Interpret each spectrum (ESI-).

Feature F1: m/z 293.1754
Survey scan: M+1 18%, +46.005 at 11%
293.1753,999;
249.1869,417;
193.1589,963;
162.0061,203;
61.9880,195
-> Ion formula C17H25O4-; adduct and structure open. Confidence 1.00. RT = 1173 s Collision energy 30.
Assigned peaks: 193.1589 C13H21O-; 249.1869 C16H25O2- (loss of CO2); 293.1753 C17H25O4- precursor

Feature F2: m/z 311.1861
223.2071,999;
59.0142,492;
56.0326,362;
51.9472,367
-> Ion formula C17H27O5-; adduct and structure open. Confidence 0.91. RT = 1174 s Collision energy 30.
Assigned peaks: 59.0142 C2H3O2-; 223.2071 C15H27O- (loss of C2O4)

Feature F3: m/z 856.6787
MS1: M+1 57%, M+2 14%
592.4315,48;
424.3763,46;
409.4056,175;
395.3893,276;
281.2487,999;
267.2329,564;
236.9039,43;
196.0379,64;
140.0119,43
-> phosphatidylethanolamine; PE 18:1_26:0; C49H96NO8P; [M-H]-. RT = 1182 s Collision energy 30.
Assigned peaks: 140.0119 C2H7NO4P-; 196.0379 C5H11NO5P-; 267.2329 C17H31O2-; 281.2487 C18H33O2-; 395.3893 C26H51O2-; 409.4056 C27H53O2-

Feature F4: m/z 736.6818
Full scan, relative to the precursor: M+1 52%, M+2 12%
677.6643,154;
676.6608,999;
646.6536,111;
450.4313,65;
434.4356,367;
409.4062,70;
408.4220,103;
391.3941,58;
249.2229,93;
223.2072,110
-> C46H90NO5-; most likely C44H87NO3 as [M+CH3COO]-. No structure assigned. Class: Sphingolipids. Confidence 0.99. RT = 1183 s Collision energy 30.
Assigned peaks: 223.2072 C15H27O-; 249.2229 C17H29O-; 391.3941 C27H51O-; 408.4220 C27H54NO-; 409.4062 C27H53O2-; 434.4356 C29H56NO-; 450.4313 C29H56NO2-; 676.6608 C44H86NO3- (loss of C2H4O2)

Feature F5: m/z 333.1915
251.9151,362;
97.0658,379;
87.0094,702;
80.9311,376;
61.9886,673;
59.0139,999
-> Ion formula C16H29O7-; adduct and structure open. Another ion of the same compound would help confirm this. Confidence 0.96. RT = 1197 s Collision energy 30.
Assigned peaks: 59.0139 C2H3O2-; 87.0094 C3H3O3-; 97.0658 C6H9O-

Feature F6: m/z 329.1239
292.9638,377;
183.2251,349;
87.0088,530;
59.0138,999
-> Ion formula C15H21O8-; adduct and structure open. Confidence 0.90. RT = 1203 s Collision energy 30.
Assigned peaks: 59.0138 C2H3O2-; 87.0088 C3H3O3-

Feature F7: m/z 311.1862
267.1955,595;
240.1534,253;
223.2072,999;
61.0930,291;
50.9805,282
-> Ion formula C17H27O5-; adduct and structure open. Confidence 0.92. RT = 1220 s Collision energy 30.
Assigned peaks: 223.2072 C15H27O- (loss of C2O4); 267.1955 C16H27O3- (loss of CO2)

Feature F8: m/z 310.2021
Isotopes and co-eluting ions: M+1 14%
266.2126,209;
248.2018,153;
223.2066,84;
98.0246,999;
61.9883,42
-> C17H28NO4-; most likely C17H29NO4 as [M-H]-. No structure assigned. Confidence 0.86. RT = 1281 s Collision energy 30.
Assigned peaks: 98.0246 C4H4NO2-; 223.2066 C15H27O- (loss of C2HNO3); 248.2018 C16H26NO- (loss of CH2O3); 266.2126 C16H28NO2- (loss of CO2)

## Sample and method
Source: Caenorhabditis elegans
Instrument: Thermo Orbitrap ID-X Tribrid
This injection: medium: NGM plates with OP50, 51 mM NaCl; method: negative mode lipidomics, C18; material: whole worms (day 1 adults); genotype: osm-8(dr170) mutant; time: day 1 adult; sample source: C.Elegans tissue
Data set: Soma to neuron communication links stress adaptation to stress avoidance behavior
